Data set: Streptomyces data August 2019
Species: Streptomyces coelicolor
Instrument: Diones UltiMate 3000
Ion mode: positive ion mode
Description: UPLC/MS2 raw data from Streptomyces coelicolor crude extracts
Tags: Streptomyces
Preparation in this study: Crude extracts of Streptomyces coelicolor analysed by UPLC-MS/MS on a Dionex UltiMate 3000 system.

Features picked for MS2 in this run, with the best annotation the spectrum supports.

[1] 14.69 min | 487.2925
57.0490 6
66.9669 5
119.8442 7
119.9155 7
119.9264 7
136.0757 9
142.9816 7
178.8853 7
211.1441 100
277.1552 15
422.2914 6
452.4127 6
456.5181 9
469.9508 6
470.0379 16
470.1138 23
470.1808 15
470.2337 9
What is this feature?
Not annotated.

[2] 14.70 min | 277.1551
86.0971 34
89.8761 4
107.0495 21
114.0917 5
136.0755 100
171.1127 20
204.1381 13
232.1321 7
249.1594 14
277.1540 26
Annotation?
Neutral formula C15H20N2O3 ([M+H]+); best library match Cyclo(Tyr-Leu), SMILES CC(C)CC1NC(=O)C(Cc2ccc(O)cc2)NC1=O. Isomers are not excluded. Belongs to Carboxylic acids and derivatives.
Peak formulas, by exact mass: 277.1540 precursor; 249.1594 C14H21N2O2+ (loss of CO); 171.1127 C8H15N2O2+ (loss of C7H6O); 136.0755 C8H10NO+ (loss of C7H11NO2); 107.0495 C7H7O+ (loss of C8H14N2O2); 86.0971 C5H12N+ (loss of C10H9NO3)

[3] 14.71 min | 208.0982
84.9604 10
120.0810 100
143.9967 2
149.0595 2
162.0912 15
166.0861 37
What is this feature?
Level 2: N-acetylphenylalanine | C11H13NO3 | [M+H]+ | CC(=O)NC(Cc1ccccc1)C(=O)O. Class: Organic acids and derivatives > Carboxylic acids and derivatives.
Peak formulas, by exact mass: 166.0861 C9H12NO2+ (loss of C2H2O); 162.0912 C10H12NO+ (loss of CH2O2); 149.0595 C9H9O2+ (loss of C2H5NO); 120.0810 C8H10N+ phenylalanine immonium
